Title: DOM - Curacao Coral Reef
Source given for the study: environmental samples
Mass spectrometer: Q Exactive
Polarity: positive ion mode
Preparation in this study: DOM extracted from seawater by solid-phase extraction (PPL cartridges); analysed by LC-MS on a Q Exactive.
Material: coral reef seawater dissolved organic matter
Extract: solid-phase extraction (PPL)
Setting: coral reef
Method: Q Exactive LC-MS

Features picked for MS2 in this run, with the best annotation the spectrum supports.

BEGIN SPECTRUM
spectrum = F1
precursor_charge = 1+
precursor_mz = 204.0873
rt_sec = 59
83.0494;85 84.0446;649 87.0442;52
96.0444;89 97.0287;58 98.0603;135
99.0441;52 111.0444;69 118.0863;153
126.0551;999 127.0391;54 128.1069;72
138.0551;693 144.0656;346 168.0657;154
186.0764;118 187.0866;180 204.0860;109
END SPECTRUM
The ion is C8H14NO5+. Possibly formed in the source.
Annotated peaks: 83.0494 = C5H7O+ (C3H7NO4 lost); 84.0446 = C4H6NO+ (C4H8O4 lost); 87.0442 = C4H7O2+ (C4H7NO3 lost); 96.0444 = C5H6NO+ (C3H8O4 lost); 97.0287 = C5H5O2+ (C3H9NO3 lost); 98.0603 = C5H8NO+ (C3H6O4 lost); 99.0441 = C5H7O2+ (C3H7NO3 lost); 111.0444 = C6H7O2+ (C2H7NO3 lost); 118.0863 = C5H12NO2+ (C3H2O3 lost); 126.0551 = C6H8NO2+ (C2H6O3 lost); 127.0391 = C6H7O3+ (C2H7NO2 lost); 138.0551 = C7H8NO2+ (CH6O3 lost); 144.0656 = C6H10NO3+ (C2H4O2 lost); 168.0657 = C8H10NO3+ (2 H2O lost); 186.0764 = C8H12NO4+ (H2O lost); 204.0860 = C8H14NO5+ (precursor)

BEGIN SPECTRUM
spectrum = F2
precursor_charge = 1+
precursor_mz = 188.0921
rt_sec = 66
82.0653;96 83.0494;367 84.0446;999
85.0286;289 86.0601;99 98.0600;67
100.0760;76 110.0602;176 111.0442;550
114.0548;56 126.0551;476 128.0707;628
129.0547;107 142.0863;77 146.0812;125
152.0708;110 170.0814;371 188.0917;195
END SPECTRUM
The ion is C8H14NO4+. Class: Organooxygen compounds.
Annotated peaks: 82.0653 = C5H8N+ (C3H6O4 lost); 83.0494 = C5H7O+ (C3H7NO3 lost); 84.0446 = C4H6NO+ (C4H8O3 lost); 85.0286 = C4H5O2+ (C4H9NO2 lost); 86.0601 = C4H8NO+ (C4H6O3 lost); 98.0600 = C5H8NO+ (C3H6O3 lost); 100.0760 = C5H10NO+ (C3H4O3 lost); 110.0602 = C6H8NO+ (C2H6O3 lost); 111.0442 = C6H7O2+ (C2H7NO2 lost); 114.0548 = C5H8NO2+ (C3H6O2 lost); 126.0551 = C6H8NO2+ (C2H6O2 lost); 128.0707 = C6H10NO2+ (C2H4O2 lost); 129.0547 = C6H9O3+ (C2H5NO lost); 142.0863 = C7H12NO2+ (CH2O2 lost); 146.0812 = C6H12NO3+ (C2H2O lost); 152.0708 = C8H10NO2+ (2 H2O lost); 170.0814 = C8H12NO3+ (H2O lost); 188.0917 = C8H14NO4+ (precursor)

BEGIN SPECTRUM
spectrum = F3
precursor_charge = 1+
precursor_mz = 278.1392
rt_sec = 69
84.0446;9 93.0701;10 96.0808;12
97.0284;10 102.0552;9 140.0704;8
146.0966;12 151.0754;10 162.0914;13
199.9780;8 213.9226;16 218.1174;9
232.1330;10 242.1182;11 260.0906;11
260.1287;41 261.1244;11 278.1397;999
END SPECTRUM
The ion is C15H20NO4+.
Annotated peaks: 84.0446 = C4H6NO+ (C11H14O3 lost); 93.0701 = C7H9+ (C8H11NO4 lost); 96.0808 = C6H10N+ (C9H10O4 lost); 97.0284 = C5H5O2+ (C10H15NO2 lost); 102.0552 = C4H8NO2+ (C11H12O2 lost); 140.0704 = C7H10NO2+ (C8H10O2 lost); 146.0966 = C10H12N+ (C5H8O4 lost); 151.0754 = C9H11O2+ (C6H9NO2 lost); 162.0914 = C10H12NO+ (C5H8O3 lost); 218.1174 = C13H16NO2+ (C2H4O2 lost); 232.1330 = C14H18NO2+ (CH2O2 lost); 242.1182 = C15H16NO2+ (2 H2O lost); 260.1287 = C15H18NO3+ (H2O lost); 278.1397 = C15H20NO4+ (precursor)

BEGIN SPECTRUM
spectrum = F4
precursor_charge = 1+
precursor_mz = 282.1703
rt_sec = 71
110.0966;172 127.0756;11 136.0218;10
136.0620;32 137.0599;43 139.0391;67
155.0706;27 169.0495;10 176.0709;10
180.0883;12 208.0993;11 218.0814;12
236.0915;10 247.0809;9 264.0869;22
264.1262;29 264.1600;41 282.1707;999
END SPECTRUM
The ion is C15H24NO4+.
Annotated peaks: 110.0966 = C7H12N+ (C8H12O4 lost); 127.0756 = C7H11O2+ (C8H13NO2 lost); 137.0599 = C8H9O2+ (C7H15NO2 lost); 139.0391 = C7H7O3+ (C8H17NO lost); 155.0706 = C8H11O3+ (C7H13NO lost); 169.0495 = C8H9O4+ (C7H15N lost); 264.1600 = C15H22NO3+ (H2O lost); 282.1707 = C15H24NO4+ (precursor)

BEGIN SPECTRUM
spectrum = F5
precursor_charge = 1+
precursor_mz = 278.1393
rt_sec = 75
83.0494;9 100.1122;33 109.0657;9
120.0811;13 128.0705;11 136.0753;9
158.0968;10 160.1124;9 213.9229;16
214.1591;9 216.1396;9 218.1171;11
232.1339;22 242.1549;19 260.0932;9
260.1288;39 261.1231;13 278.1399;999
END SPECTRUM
The ion is C15H20NO4+.
Annotated peaks: 83.0494 = C5H7O+ (C10H13NO3 lost); 100.1122 = C6H14N+ (C9H6O4 lost); 109.0657 = C7H9O+ (C8H11NO3 lost); 120.0811 = C8H10N+ (C7H10O4 lost); 128.0705 = C6H10NO2+ (C9H10O2 lost); 136.0753 = C8H10NO+ (C7H10O3 lost); 158.0968 = C11H12N+ (C4H8O4 lost); 160.1124 = C11H14N+ (C4H6O4 lost); 218.1171 = C13H16NO2+ (C2H4O2 lost); 232.1339 = C14H18NO2+ (CH2O2 lost); 260.1288 = C15H18NO3+ (H2O lost); 278.1399 = C15H20NO4+ (precursor)

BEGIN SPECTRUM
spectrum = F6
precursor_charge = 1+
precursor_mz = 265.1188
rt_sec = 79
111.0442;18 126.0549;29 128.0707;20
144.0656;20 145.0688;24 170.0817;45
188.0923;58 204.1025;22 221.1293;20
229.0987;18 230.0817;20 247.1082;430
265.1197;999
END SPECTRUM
The ion is C13H17N2O4+.
Annotated peaks: 111.0442 = C6H7O2+ (C7H10N2O2 lost); 126.0549 = C6H8NO2+ (C7H9NO2 lost); 128.0707 = C6H10NO2+ (C7H7NO2 lost); 144.0656 = C6H10NO3+ (C7H7NO lost); 170.0817 = C8H12NO3+ (C5H5NO lost); 188.0923 = C8H14NO4+ (C5H3N lost); 204.1025 = C12H14NO2+ (CH3NO2 lost); 221.1293 = C12H17N2O2+ (CO2 lost); 230.0817 = C13H12NO3+ (H2O + NH3 lost); 247.1082 = C13H15N2O3+ (H2O lost); 265.1197 = C13H17N2O4+ (precursor)

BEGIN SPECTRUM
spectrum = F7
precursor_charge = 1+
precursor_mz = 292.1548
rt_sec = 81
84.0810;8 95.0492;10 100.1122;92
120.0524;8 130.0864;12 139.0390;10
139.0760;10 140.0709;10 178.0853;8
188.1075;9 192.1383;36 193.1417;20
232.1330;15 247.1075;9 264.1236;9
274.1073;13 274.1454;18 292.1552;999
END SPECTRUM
Ion formula probably C16H22NO4+.
Annotated peaks: 84.0810 = C5H10N+; 95.0492 = C6H7O+ (C10H15NO3 lost); 100.1122 = C6H14N+ (C10H8O4 lost); 130.0864 = C6H12NO2+ (C10H10O2 lost); 139.0390 = C7H7O3+ (C9H15NO lost); 139.0760 = C8H11O2+ (C8H11NO2 lost); 140.0709 = C7H10NO2+ (C9H12O2 lost); 188.1075 = C12H14NO+ (C4H8O3 lost); 192.1383 = C12H18NO+ (C4H4O3 lost); 232.1330 = C14H18NO2+ (C2H4O2 lost); 264.1236 = C14H18NO4+ (C2H4 lost); 292.1552 = C16H22NO4+ (precursor)

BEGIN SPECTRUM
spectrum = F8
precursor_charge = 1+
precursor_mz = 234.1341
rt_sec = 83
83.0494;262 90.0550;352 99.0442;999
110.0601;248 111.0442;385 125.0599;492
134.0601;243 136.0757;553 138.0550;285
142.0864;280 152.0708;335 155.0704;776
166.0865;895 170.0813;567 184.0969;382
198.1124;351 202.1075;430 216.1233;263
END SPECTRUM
Ion C10H20NO5+, likely [M+H]+ of C10H19NO5; structure open.
Annotated peaks: 83.0494 = C5H7O+ (C5H13NO4 lost); 90.0550 = C3H8NO2+ (C7H12O3 lost); 99.0442 = C5H7O2+ (C5H13NO3 lost); 110.0601 = C6H8NO+ (C4H12O4 lost); 111.0442 = C6H7O2+ (C4H13NO3 lost); 125.0599 = C7H9O2+ (C3H11NO3 lost); 134.0601 = C8H8NO+ (C2H12O4 lost); 136.0757 = C8H10NO+ (C2H10O4 lost); 138.0550 = C7H8NO2+ (C3H12O3 lost); 142.0864 = C7H12NO2+ (C3H8O3 lost); 152.0708 = C8H10NO2+ (C2H10O3 lost); 155.0704 = C8H11O3+ (C2H9NO2 lost); 166.0865 = C9H12NO2+ (CH8O3 lost); 170.0813 = C8H12NO3+ (C2H8O2 lost); 184.0969 = C9H14NO3+ (CH6O2 lost); 198.1124 = C10H16NO3+ (2 H2O lost); 202.1075 = C9H16NO4+ (CH4O lost); 216.1233 = C10H18NO4+ (H2O lost)

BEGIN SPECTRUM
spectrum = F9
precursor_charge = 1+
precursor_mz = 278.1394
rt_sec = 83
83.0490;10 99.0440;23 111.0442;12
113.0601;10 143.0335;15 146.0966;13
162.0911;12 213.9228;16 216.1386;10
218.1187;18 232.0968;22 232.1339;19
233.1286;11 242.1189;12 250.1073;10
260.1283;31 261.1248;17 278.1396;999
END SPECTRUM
The ion is C15H20NO4+.
Annotated peaks: 83.0490 = C5H7O+ (C10H13NO3 lost); 99.0440 = C5H7O2+ (C10H13NO2 lost); 111.0442 = C6H7O2+ (C9H13NO2 lost); 113.0601 = C6H9O2+ (C9H11NO2 lost); 143.0335 = C6H7O4+ (C9H13N lost); 146.0966 = C10H12N+ (C5H8O4 lost); 162.0911 = C10H12NO+ (C5H8O3 lost); 216.1386 = C14H18NO+ (CH2O3 lost); 218.1187 = C13H16NO2+ (C2H4O2 lost); 232.0968 = C13H14NO3+ (C2H6O lost); 232.1339 = C14H18NO2+ (CH2O2 lost); 250.1073 = C13H16NO4+ (C2H4 lost); 260.1283 = C15H18NO3+ (H2O lost); 278.1396 = C15H20NO4+ (precursor)

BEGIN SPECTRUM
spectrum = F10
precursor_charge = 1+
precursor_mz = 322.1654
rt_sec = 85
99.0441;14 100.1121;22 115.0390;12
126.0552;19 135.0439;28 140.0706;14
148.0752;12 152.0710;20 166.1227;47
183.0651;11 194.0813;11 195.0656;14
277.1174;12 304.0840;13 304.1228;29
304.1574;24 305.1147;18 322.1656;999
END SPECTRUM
The ion is C17H24NO5+.
Annotated peaks: 99.0441 = C5H7O2+; 100.1121 = C6H14N+; 115.0390 = C5H7O3+; 126.0552 = C6H8NO2+ (C11H16O3 lost); 135.0439 = C8H7O2+ (C9H17NO3 lost); 140.0706 = C7H10NO2+ (C10H14O3 lost); 148.0752 = C9H10NO+ (C8H14O4 lost); 152.0710 = C8H10NO2+ (C9H14O3 lost); 166.1227 = C10H16NO+ (C7H8O4 lost); 183.0651 = C9H11O4+ (C8H13NO lost); 194.0813 = C10H12NO3+ (C7H12O2 lost); 195.0656 = C10H11O4+ (C7H13NO lost); 322.1656 = C17H24NO5+ (precursor)

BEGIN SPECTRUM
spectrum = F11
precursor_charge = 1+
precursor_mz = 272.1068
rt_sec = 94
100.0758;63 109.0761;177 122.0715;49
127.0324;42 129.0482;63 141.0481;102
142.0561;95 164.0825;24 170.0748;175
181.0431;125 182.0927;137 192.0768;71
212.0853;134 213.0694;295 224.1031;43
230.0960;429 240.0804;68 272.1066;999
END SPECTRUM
Ion C11H18N3O3S+, likely [M+H]+ of C11H17N3O3S; structure open.
Possible structures for C11H17N3O3S [M+H]+ (probability): COC(=O)C(Cc1c(SC)ncn1C)NC(C)=O (in silico): 0.11; not listed: 0.89
Annotated peaks: 100.0758 = C5H10NO+ (C6H8N2O2S lost); 109.0761 = C6H9N2+ (C5H9NO3S lost); 122.0715 = C6H8N3+ (C5H10O3S lost); 127.0324 = C5H7N2S+ (C6H11NO3 lost); 129.0482 = C5H9N2S+ (C6H9NO3 lost); 141.0481 = C6H9N2S+ (C5H9NO3 lost); 164.0825 = C8H10N3O+ (C3H8O2S lost); 170.0748 = C7H12N3S+ (C4H6O3 lost); 181.0431 = C8H9N2OS+ (C3H9NO2 lost); 182.0927 = C8H12N3O2+ (C3H6OS lost); 192.0768 = C9H10N3O2+ (C2H8OS lost); 212.0853 = C9H14N3OS+ (C2H4O2 lost); 213.0694 = C9H13N2O2S+ (C2H5NO lost); 224.1031 = C10H14N3O3+ (CH4S lost); 230.0960 = C9H16N3O2S+ (C2H2O lost); 240.0804 = C10H14N3O2S+ (CH4O lost); 272.1066 = C11H18N3O3S+ (precursor)

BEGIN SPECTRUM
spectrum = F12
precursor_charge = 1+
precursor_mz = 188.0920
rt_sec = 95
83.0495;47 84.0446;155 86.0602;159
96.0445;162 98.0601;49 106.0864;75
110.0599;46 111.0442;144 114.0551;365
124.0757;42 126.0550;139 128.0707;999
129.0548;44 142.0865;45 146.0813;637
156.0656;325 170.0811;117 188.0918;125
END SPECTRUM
The ion is C8H14NO4+.
Annotated peaks: 83.0495 = C5H7O+ (C3H7NO3 lost); 84.0446 = C4H6NO+ (C4H8O3 lost); 86.0602 = C4H8NO+ (C4H6O3 lost); 96.0445 = C5H6NO+ (C3H8O3 lost); 98.0601 = C5H8NO+ (C3H6O3 lost); 106.0864 = C4H12NO2+ (C4H2O2 lost); 110.0599 = C6H8NO+ (C2H6O3 lost); 111.0442 = C6H7O2+ (C2H7NO2 lost); 114.0551 = C5H8NO2+ (C3H6O2 lost); 124.0757 = C7H10NO+ (CH2O2 + H2O lost); 126.0550 = C6H8NO2+ (C2H6O2 lost); 128.0707 = C6H10NO2+ (C2H4O2 lost); 129.0548 = C6H9O3+ (C2H5NO lost); 142.0865 = C7H12NO2+ (CH2O2 lost); 146.0813 = C6H12NO3+ (C2H2O lost); 156.0656 = C7H10NO3+ (CH4O lost); 170.0811 = C8H12NO3+ (H2O lost); 188.0918 = C8H14NO4+ (precursor)

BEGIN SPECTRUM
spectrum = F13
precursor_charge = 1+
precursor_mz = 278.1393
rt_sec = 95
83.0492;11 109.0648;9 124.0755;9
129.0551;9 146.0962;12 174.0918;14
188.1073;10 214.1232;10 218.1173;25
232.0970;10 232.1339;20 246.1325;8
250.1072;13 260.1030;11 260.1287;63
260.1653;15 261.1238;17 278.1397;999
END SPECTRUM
The ion is C15H20NO4+.
Annotated peaks: 83.0492 = C5H7O+ (C10H13NO3 lost); 109.0648 = C7H9O+ (C8H11NO3 lost); 124.0755 = C7H10NO+ (C8H10O3 lost); 129.0551 = C6H9O3+ (C9H11NO lost); 146.0962 = C10H12N+ (C5H8O4 lost); 174.0918 = C11H12NO+ (C4H8O3 lost); 188.1073 = C12H14NO+ (C3H6O3 lost); 214.1232 = C14H16NO+ (CH2O2 + H2O lost); 218.1173 = C13H16NO2+ (C2H4O2 lost); 232.0970 = C13H14NO3+ (C2H6O lost); 232.1339 = C14H18NO2+ (CH2O2 lost); 250.1072 = C13H16NO4+ (C2H4 lost); 260.1287 = C15H18NO3+ (H2O lost); 278.1397 = C15H20NO4+ (precursor)

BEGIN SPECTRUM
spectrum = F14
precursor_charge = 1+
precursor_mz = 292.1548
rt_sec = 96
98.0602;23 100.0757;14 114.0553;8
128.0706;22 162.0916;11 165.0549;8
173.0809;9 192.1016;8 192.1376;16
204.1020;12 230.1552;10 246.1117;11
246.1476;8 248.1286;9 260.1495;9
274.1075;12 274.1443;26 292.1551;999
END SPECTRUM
The ion is C16H22NO4+.
Annotated peaks: 98.0602 = C5H8NO+ (C11H14O3 lost); 100.0757 = C5H10NO+ (C11H12O3 lost); 114.0553 = C5H8NO2+ (C11H14O2 lost); 128.0706 = C6H10NO2+ (C10H12O2 lost); 162.0916 = C10H12NO+ (C6H10O3 lost); 165.0549 = C9H9O3+ (C7H13NO lost); 173.0809 = C8H13O4+ (C8H9N lost); 192.1016 = C11H14NO2+ (C5H8O2 lost); 192.1376 = C12H18NO+ (C4H4O3 lost); 204.1020 = C12H14NO2+ (C4H8O2 lost); 248.1286 = C14H18NO3+ (C2H4O lost); 274.1443 = C16H20NO3+ (H2O lost); 292.1551 = C16H22NO4+ (precursor)

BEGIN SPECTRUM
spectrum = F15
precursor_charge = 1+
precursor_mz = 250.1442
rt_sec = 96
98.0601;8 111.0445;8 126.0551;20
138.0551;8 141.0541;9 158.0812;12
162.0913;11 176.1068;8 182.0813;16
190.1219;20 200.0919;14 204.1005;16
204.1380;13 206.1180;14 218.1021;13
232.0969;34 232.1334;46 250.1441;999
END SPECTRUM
The ion is C14H20NO3+.
Annotated peaks: 98.0601 = C5H8NO+ (C9H12O2 lost); 111.0445 = C6H7O2+ (C8H13NO lost); 126.0551 = C6H8NO2+ (C8H12O lost); 138.0551 = C7H8NO2+ (C7H12O lost); 141.0541 = C7H9O3+ (C7H11N lost); 158.0812 = C7H12NO3+ (C7H8 lost); 162.0913 = C10H12NO+ (C4H8O2 lost); 176.1068 = C11H14NO+ (C3H6O2 lost); 182.0813 = C9H12NO3+ (C5H8 lost); 190.1219 = C12H16NO+ (C2H4O2 lost); 204.1380 = C13H18NO+ (CH2O2 lost); 206.1180 = C12H16NO2+ (C2H4O lost); 232.1334 = C14H18NO2+ (H2O lost); 250.1441 = C14H20NO3+ (precursor)

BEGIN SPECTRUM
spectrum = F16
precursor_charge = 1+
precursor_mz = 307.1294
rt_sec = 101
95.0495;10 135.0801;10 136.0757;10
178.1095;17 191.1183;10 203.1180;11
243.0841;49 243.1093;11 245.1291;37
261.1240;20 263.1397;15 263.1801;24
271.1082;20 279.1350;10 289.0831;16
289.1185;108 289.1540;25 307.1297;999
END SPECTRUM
The ion is C15H19N2O5+. Possibly formed in the source.
Annotated peaks: 95.0495 = C6H7O+; 135.0801 = C9H11O+ (C6H8N2O4 lost); 136.0757 = C8H10NO+ (C7H9NO4 lost); 178.1095 = C10H14N2O+•; 191.1183 = C11H15N2O+ (C4H4O4 lost); 203.1180 = C12H15N2O+ (C3H4O4 lost); 245.1291 = C14H17N2O2+ (CH2O3 lost); 261.1240 = C14H17N2O3+ (CH2O2 lost); 263.1397 = C14H19N2O3+ (CO2 lost); 271.1082 = C15H15N2O3+ (2 H2O lost); 279.1350 = C14H19N2O4+ (CO lost); 289.1185 = C15H17N2O4+ (H2O lost); 307.1297 = C15H19N2O5+ (precursor)

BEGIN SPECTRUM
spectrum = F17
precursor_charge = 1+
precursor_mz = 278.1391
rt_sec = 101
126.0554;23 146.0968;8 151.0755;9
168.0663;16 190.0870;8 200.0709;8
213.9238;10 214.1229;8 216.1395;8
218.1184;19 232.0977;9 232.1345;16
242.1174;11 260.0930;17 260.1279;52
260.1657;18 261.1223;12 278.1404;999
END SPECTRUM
The ion is C15H20NO4+.
Annotated peaks: 126.0554 = C6H8NO2+ (C9H12O2 lost); 146.0968 = C10H12N+ (C5H8O4 lost); 151.0755 = C9H11O2+ (C6H9NO2 lost); 168.0663 = C8H10NO3+ (C7H10O lost); 190.0870 = C11H12NO2+ (C4H8O2 lost); 200.0709 = C12H10NO2+ (C3H10O2 lost); 214.1229 = C14H16NO+ (CH2O2 + H2O lost); 216.1395 = C14H18NO+ (CH2O3 lost); 218.1184 = C13H16NO2+ (C2H4O2 lost); 232.0977 = C13H14NO3+ (C2H6O lost); 242.1174 = C15H16NO2+ (2 H2O lost); 260.1279 = C15H18NO3+ (H2O lost); 278.1404 = C15H20NO4+ (precursor)

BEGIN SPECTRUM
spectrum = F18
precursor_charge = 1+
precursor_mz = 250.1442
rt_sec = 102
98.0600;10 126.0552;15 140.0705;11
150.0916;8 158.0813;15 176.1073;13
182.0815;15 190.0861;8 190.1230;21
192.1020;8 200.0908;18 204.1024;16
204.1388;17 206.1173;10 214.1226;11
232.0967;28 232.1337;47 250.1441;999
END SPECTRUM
The ion is C14H20NO3+.
Annotated peaks: 98.0600 = C5H8NO+ (C9H12O2 lost); 126.0552 = C6H8NO2+ (C8H12O lost); 140.0705 = C7H10NO2+ (C7H10O lost); 150.0916 = C9H12NO+ (C5H8O2 lost); 158.0813 = C7H12NO3+ (C7H8 lost); 176.1073 = C11H14NO+ (C3H6O2 lost); 182.0815 = C9H12NO3+ (C5H8 lost); 190.0861 = C11H12NO2+ (C3H8O lost); 190.1230 = C12H16NO+ (C2H4O2 lost); 192.1020 = C11H14NO2+ (C3H6O lost); 204.1024 = C12H14NO2+ (C2H6O lost); 204.1388 = C13H18NO+ (CH2O2 lost); 206.1173 = C12H16NO2+ (C2H4O lost); 214.1226 = C14H16NO+ (2 H2O lost); 232.1337 = C14H18NO2+ (H2O lost); 250.1441 = C14H20NO3+ (precursor)

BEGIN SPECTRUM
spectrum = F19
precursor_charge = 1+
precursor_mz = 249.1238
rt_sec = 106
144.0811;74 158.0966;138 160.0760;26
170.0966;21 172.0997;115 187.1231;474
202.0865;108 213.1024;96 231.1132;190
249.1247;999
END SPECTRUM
Ion C13H17N2O3+, likely [M+H]+ of C13H16N2O3; structure open.
Annotated peaks: 144.0811 = C10H10N+ (C3H7NO3 lost); 158.0966 = C11H12N+ (C2H5NO3 lost); 160.0760 = C10H10NO+ (C3H7NO2 lost); 170.0966 = C12H12N+ (CH5NO3 lost); 172.0997 = C11H12N2+•; 187.1231 = C12H15N2+ (CH2O3 lost); 202.0865 = C12H12NO2+ (CH5NO lost); 213.1024 = C13H13N2O+ (2 H2O lost); 231.1132 = C13H15N2O2+ (H2O lost); 249.1247 = C13H17N2O3+ (precursor)

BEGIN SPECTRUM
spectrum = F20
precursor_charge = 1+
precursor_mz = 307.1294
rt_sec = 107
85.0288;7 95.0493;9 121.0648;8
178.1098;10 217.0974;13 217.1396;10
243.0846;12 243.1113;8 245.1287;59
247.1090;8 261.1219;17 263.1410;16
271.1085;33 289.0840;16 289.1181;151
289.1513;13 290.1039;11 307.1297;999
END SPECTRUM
The ion is C15H19N2O5+.
Annotated peaks: 85.0288 = C4H5O2+; 95.0493 = C6H7O+; 121.0648 = C8H9O+ (C7H10N2O4 lost); 217.0974 = C12H13N2O2+ (C3H6O3 lost); 245.1287 = C14H17N2O2+ (CH2O3 lost); 271.1085 = C15H15N2O3+ (2 H2O lost); 289.1181 = C15H17N2O4+ (H2O lost); 307.1297 = C15H19N2O5+ (precursor)
